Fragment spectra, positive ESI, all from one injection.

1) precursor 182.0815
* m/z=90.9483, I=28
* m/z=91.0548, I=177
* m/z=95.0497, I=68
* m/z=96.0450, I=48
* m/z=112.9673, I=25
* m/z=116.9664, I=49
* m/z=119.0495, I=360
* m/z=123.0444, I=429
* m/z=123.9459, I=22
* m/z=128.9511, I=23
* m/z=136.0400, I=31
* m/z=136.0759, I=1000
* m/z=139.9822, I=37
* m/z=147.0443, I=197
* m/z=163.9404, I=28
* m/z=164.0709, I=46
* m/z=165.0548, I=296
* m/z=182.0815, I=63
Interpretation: Tyrosine, C9H11NO3, [M+H]+, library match (level 2). SMILES NC(Cc1ccc(O)cc1)C(=O)O. Elutes at 2.0 min.

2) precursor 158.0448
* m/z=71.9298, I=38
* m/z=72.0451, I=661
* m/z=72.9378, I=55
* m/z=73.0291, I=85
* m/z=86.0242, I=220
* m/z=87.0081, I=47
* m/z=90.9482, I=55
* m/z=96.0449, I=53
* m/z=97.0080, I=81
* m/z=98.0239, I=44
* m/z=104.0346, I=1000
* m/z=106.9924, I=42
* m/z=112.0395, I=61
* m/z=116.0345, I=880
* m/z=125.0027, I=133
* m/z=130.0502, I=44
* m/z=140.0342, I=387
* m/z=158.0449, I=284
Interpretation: Peaks explained: 116.0345 C4H6NO3+, 104.0346 C3H6NO3+, 72.0451 C3H6NO+. The ion is C6H8NO4+. Elutes at 2.9 min.

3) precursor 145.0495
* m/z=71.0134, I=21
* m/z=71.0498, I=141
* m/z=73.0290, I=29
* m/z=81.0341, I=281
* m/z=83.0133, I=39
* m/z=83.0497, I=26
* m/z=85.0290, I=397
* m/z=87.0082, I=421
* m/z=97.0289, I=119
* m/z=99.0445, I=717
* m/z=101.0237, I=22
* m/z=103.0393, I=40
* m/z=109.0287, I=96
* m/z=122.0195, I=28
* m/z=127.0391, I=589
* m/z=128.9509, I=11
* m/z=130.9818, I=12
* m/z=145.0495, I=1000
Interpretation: Main product ions: 127.0391 C6H7O3+, 99.0445 C5H7O2+, 87.0082 C3H3O3+, 85.0290 C4H5O2+, 81.0341 C5H5O+, 71.0498 C4H7O+. The ion is C6H9O4+. Elutes at 1.5 min.

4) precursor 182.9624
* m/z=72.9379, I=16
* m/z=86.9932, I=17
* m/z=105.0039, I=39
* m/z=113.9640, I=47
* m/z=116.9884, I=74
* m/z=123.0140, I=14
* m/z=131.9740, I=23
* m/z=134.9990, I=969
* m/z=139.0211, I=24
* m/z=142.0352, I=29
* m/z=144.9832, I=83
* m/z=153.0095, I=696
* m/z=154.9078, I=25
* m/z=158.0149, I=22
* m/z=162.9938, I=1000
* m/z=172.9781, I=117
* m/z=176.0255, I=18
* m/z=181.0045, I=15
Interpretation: Unassigned. Elutes at 0.9 min.

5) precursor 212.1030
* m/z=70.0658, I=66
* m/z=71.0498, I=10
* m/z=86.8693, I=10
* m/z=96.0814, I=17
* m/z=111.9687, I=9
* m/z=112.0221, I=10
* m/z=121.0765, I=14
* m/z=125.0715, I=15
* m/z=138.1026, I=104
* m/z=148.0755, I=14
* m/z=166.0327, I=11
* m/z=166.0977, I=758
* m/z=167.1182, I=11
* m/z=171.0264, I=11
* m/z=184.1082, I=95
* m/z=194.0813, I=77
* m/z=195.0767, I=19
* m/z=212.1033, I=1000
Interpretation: Fragments: 166.0977 C8H12N3O+, 138.1026 C7H12N3+. Ion C9H14N3O3+, likely [M+H]+ of C9H13N3O3; structure open. Elutes at 2.5 min.

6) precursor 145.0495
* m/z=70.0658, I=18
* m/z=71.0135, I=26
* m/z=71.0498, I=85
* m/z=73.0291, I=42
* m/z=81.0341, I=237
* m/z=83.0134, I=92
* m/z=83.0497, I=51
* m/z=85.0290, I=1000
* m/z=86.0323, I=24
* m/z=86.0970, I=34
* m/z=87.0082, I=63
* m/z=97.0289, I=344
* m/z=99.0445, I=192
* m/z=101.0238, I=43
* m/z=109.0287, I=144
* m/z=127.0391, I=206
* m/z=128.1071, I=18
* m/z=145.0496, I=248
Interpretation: Main product ions: 97.0289 C5H5O2+, 85.0290 C4H5O2+. The ion is C6H9O4+. Possibly formed in the source. Elutes at 1.2 min.

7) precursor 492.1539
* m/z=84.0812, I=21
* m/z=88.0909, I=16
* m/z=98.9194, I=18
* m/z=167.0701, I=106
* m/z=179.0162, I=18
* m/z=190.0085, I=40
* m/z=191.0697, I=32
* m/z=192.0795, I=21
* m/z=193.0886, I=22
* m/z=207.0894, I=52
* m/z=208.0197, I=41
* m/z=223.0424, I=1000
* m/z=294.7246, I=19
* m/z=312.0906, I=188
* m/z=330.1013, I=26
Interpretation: No annotation. Elutes at 2.6 min.

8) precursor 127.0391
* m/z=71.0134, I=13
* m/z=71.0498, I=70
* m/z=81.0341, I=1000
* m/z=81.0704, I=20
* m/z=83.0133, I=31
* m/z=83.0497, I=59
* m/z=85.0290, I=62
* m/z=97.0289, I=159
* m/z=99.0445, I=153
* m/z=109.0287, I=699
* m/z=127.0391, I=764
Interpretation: Fragments: 109.0287 C6H5O2+, 99.0445 C5H7O2+, 97.0289 C5H5O2+, 81.0341 C5H5O+. The ion is C6H7O3+. Elutes at 2.3 min.

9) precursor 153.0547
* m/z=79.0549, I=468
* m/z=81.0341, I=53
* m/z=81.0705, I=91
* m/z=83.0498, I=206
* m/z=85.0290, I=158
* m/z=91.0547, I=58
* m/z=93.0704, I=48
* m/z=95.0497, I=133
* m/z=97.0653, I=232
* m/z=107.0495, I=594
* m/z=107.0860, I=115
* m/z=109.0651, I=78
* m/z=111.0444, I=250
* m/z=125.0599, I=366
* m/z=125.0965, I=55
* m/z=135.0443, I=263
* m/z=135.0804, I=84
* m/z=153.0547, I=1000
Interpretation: Assigned ions: 107.0495 C7H7O+, 79.0549 C6H7+. Ion C8H9O3+, likely [M+H]+ of C8H8O3; structure open. Elutes at 1.4 min.
Structure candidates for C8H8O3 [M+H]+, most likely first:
- 6,8a-dihydro-4aH-pyrano[3,2-b]pyran-2-one, O=C1C=CC2OCC=CC2O1 0.06
- CC1OC1C=C1C=CC(=O)O1 (in silico) 0.06
- 5-[(E)-4-hydroxybut-2-enylidene]furan-2-one, O=C1C=CC(=CC=CCO)O1 0.03
- not listed 0.85

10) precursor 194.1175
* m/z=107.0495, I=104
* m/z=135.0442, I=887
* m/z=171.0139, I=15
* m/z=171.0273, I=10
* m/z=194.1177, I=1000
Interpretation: Main product ions: 135.0442 C8H7O2+, 107.0495 C7H7O+. The ion is C11H16NO2+. Elutes at 0.6 min.

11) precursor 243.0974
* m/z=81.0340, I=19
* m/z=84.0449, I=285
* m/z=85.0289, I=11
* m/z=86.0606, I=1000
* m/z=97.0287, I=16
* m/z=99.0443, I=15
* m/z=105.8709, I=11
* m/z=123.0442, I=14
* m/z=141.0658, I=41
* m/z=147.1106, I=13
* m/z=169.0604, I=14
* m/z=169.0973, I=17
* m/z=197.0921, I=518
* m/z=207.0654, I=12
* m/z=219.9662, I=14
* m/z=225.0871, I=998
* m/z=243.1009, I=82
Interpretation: Main product ions: 225.0871 C10H13N2O4+, 86.0606 C4H8NO+. Ion C10H15N2O5+, likely [M+H]+ of C10H14N2O5; structure open. Class: Carboxylic acids and derivatives. Elutes at 2.9 min.
Structure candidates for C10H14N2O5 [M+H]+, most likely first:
- O=C(O)CCC1NC(=O)C2CC(O)CN2C1=O (in silico) 0.20
- not listed 0.80

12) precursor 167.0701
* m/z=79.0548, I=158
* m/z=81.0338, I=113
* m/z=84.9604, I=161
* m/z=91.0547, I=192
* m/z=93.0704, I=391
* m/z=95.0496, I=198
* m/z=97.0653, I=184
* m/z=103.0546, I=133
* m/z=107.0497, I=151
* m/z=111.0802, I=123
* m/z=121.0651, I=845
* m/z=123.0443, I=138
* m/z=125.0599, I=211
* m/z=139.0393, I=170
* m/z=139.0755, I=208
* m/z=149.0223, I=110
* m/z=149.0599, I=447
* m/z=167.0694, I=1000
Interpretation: Main product ions: 149.0599 C9H9O2+, 121.0651 C8H9O+, 93.0704 C7H9+. Ion C9H11O3+, likely [M+H]+ of C9H10O3; structure open. Elutes at 1.8 min.

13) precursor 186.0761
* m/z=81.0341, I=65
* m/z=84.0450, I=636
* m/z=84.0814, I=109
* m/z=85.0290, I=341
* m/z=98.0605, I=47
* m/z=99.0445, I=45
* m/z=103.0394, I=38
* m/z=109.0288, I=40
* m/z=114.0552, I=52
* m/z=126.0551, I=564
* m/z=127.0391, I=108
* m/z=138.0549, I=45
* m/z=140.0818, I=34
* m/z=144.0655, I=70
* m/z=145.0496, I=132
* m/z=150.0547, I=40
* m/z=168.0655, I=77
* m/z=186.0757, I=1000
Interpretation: Fragments: 126.0551 C6H8NO2+, 85.0290 C4H5O2+, 84.0450 C4H6NO+. Precursor ion composition C8H12NO4+; no structure assigned. Elutes at 1.7 min.

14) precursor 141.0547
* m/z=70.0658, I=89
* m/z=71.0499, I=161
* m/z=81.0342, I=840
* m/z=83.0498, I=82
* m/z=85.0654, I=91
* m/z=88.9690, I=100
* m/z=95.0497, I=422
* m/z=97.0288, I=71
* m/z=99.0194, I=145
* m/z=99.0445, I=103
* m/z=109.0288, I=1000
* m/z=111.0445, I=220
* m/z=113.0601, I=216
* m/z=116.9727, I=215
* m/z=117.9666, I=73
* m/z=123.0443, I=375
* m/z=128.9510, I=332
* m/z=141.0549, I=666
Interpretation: Fragment formulas: 123.0443 C7H7O2+, 109.0288 C6H5O2+, 95.0497 C6H7O+, 81.0342 C5H5O+. The ion is C7H9O3+. Elutes at 1.9 min.

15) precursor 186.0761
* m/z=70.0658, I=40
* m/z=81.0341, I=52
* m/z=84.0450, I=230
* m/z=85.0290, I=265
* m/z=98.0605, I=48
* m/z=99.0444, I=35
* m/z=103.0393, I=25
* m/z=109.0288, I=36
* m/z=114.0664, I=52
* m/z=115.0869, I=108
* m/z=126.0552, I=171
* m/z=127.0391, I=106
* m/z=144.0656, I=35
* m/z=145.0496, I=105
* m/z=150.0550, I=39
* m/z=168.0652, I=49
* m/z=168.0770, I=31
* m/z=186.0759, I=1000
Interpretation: Fragment formulas: 127.0391 C6H7O3+, 126.0552 C6H8NO2+, 85.0290 C4H5O2+, 84.0450 C4H6NO+. Level 4: C8H12NO4+. Elutes at 1.2 min.

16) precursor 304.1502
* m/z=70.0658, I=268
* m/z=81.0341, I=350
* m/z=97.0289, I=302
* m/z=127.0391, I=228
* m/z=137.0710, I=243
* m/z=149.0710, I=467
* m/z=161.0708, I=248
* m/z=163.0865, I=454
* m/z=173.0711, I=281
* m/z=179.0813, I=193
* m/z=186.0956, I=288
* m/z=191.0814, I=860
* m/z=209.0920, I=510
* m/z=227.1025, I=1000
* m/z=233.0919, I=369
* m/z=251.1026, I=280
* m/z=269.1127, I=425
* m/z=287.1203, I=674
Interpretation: Main product ions: 227.1025 C10H15N2O4+, 191.0814 C10H11N2O2+. Ion C12H22N3O6+, likely [M+NH4]+ of C12H18N2O6; structure open. Elutes at 1.3 min.

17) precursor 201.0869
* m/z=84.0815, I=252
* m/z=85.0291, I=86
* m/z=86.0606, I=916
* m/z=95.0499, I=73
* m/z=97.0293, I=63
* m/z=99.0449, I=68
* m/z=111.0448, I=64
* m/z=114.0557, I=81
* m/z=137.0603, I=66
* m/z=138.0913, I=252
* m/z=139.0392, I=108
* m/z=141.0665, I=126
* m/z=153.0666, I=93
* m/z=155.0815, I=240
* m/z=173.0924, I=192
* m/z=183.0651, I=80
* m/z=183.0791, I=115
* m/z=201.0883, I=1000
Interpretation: Assigned ions: 173.0924 C7H13N2O3+, 155.0815 C7H11N2O2+, 141.0665 C6H9N2O2+, 139.0392 C7H7O3+, 86.0606 C4H8NO+, 84.0815 C5H10N+. The ion is C8H13N2O4+. Elutes at 1.8 min.

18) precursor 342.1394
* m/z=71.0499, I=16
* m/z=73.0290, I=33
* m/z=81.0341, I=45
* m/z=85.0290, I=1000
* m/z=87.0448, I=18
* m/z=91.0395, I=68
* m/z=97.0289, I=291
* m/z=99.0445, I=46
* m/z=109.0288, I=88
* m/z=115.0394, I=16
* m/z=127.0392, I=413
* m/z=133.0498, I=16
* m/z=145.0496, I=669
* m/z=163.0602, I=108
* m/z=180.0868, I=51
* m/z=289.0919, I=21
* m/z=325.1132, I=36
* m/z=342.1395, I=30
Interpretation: Fragments: 145.0496 C6H9O4+, 127.0392 C6H7O3+, 85.0290 C4H5O2+. Ion C12H24NO10+, likely [M+NH4]+ of C12H20O10; structure open. Elutes at 1.7 min.
Structure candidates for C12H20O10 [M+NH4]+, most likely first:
- bis-fructose 2',1:2,1'-dianhydride, OCC1OC2(COC3(CO2)OC(CO)C(O)C3O)C(O)C1O 0.11
- OCC1OC(O)C(O)C(O)C1OC1OC2COC(C2O)C1O 0.10
- OCC1OC2OCC3(OCC(O)C(O)C3O)OC2C(O)C1O 0.10
- OCC1OC2OC3C(OC(CO)C(O)C3O)OC2C(O)C1O 0.10
- OCC1OC2OCC3(OC(CO)C(O)C3O)OC2C(O)C1O 0.09
- not listed 0.50

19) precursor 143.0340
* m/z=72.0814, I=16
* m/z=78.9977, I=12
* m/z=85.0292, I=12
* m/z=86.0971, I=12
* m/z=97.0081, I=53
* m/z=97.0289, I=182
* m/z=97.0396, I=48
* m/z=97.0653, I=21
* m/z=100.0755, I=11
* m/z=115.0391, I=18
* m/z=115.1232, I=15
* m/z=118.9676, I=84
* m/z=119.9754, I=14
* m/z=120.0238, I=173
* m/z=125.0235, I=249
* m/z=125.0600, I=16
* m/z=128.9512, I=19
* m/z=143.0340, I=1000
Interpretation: Assigned ions: 125.0235 C6H5O3+, 115.0391 C5H7O3+, 97.0289 C5H5O2+, 85.0292 C4H5O2+. The ion is C6H7O4+. Elutes at 3.4 min.

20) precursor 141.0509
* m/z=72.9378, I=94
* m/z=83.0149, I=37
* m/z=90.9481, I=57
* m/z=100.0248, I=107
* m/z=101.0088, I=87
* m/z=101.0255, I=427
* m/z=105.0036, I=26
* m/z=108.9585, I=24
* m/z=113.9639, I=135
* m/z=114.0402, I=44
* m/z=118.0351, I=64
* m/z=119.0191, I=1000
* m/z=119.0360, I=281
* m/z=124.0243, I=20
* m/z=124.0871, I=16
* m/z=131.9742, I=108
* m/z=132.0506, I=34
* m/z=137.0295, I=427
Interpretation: No annotation. Elutes at 0.8 min.

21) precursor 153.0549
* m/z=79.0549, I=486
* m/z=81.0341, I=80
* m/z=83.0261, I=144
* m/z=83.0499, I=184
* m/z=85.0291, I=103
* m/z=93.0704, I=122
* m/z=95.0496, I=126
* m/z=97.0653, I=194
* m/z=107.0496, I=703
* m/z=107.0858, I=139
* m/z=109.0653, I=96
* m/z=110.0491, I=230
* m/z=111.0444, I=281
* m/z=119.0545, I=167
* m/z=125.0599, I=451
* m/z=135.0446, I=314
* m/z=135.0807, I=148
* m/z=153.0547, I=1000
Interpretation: Peaks explained: 135.0446 C8H7O2+, 125.0599 C7H9O2+, 111.0444 C6H7O2+, 107.0496 C7H7O+, 97.0653 C6H9O+, 79.0549 C6H7+. The ion is C8H9O3+. Elutes at 2.0 min.

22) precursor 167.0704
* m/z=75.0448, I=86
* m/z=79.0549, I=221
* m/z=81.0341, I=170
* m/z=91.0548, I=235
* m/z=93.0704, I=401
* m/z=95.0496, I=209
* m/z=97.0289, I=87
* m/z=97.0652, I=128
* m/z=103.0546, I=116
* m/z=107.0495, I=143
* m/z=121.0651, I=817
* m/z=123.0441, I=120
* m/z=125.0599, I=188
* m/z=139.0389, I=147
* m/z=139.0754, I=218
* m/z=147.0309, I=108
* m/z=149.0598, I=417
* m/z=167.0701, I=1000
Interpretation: Assigned ions: 149.0598 C9H9O2+, 121.0651 C8H9O+, 93.0704 C7H9+, 91.0548 C7H7+. The ion is C9H11O3+. Elutes at 1.4 min.

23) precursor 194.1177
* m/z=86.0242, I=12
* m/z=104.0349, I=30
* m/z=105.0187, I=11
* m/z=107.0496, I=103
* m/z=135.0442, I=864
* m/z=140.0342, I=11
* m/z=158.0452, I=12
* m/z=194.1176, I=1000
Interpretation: Fragment formulas: 135.0442 C8H7O2+, 107.0496 C7H7O+. The ion is C11H16NO2+. Elutes at 2.8 min.

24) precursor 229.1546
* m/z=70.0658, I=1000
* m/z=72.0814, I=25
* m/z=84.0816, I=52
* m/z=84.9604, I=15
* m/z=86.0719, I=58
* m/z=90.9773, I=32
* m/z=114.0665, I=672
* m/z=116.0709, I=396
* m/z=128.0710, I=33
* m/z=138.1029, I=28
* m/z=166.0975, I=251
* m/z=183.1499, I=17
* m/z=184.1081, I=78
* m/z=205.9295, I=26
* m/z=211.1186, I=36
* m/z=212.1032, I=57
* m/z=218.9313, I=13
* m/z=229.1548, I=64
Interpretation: Main product ions: 116.0709 C5H10NO2+, 84.0816 C5H10N+, 70.0658 C4H8N+. Ion C11H21N2O3+, likely [M+H]+ of C11H20N2O3; structure open. Class: Carboxylic acids and derivatives. Elutes at 1.0 min.

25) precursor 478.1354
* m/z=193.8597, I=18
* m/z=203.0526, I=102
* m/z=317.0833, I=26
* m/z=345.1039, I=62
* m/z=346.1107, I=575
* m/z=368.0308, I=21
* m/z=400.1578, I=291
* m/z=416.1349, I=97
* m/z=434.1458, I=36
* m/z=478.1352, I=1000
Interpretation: Unknown. Elutes at 2.9 min.

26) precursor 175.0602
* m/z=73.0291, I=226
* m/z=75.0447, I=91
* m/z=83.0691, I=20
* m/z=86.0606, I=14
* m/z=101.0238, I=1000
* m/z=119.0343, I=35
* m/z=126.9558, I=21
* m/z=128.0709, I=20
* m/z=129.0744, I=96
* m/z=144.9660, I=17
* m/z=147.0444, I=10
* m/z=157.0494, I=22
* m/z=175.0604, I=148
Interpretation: Peaks explained: 101.0238 C4H5O3+, 75.0447 C3H7O2+, 73.0291 C3H5O2+. The ion is C7H11O5+. Elutes at 2.9 min.

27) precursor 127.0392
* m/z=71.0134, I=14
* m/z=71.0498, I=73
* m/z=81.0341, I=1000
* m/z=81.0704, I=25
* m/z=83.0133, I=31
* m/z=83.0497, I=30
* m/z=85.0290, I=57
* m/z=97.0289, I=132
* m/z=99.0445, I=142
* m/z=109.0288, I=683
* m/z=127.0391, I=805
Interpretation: Peaks explained: 109.0288 C6H5O2+, 99.0445 C5H7O2+, 81.0341 C5H5O+. The ion is C6H7O3+. Elutes at 2.9 min.

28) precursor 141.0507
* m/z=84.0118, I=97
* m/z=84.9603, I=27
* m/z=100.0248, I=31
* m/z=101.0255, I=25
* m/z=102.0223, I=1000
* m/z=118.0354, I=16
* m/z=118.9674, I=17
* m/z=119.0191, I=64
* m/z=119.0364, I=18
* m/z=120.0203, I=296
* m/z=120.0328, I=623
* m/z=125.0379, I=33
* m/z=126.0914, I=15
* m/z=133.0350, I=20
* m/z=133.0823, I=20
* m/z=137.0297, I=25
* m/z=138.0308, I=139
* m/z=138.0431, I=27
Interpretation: Unassigned. Elutes at 0.8 min.

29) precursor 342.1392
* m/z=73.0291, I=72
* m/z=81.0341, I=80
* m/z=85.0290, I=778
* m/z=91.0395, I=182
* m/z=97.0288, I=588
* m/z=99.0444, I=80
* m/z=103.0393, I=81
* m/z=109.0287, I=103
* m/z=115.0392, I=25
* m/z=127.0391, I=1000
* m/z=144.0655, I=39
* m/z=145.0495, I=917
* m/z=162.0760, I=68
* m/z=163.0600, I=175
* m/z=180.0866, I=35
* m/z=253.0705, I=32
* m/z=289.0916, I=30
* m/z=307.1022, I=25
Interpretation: Main product ions: 145.0495 C6H9O4+, 127.0391 C6H7O3+, 85.0290 C4H5O2+. Ion C12H24NO10+, likely [M+NH4]+ of C12H20O10; structure open. Elutes at 1.1 min.
Structure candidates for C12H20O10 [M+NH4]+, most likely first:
- bis-fructose 2',1:2,1'-dianhydride, OCC1OC2(COC3(CO2)OC(CO)C(O)C3O)C(O)C1O 0.11
- OCC1OC(O)C(O)C(O)C1OC1OC2COC(C2O)C1O 0.10
- OCC1OC2OCC3(OCC(O)C(O)C3O)OC2C(O)C1O 0.10
- OCC1OC2OC3C(OC(CO)C(O)C3O)OC2C(O)C1O 0.10
- OCC1OC2OCC3(OC(CO)C(O)C3O)OC2C(O)C1O 0.09
- not listed 0.50

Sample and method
Study organism: Streptomyces
Acquired on: Q Exactive
Study design: Streptomyces species, including clavulanic acid producers, were grown on solid media and extracted with methanol (M) or PBS. Extracts were compared by untargeted LC-MS/MS to link metabolites to biosynthetic gene clusters. Runs include overexpression and knockout strains versus wild type, several media, environmental samples, media controls and blanks.
Study: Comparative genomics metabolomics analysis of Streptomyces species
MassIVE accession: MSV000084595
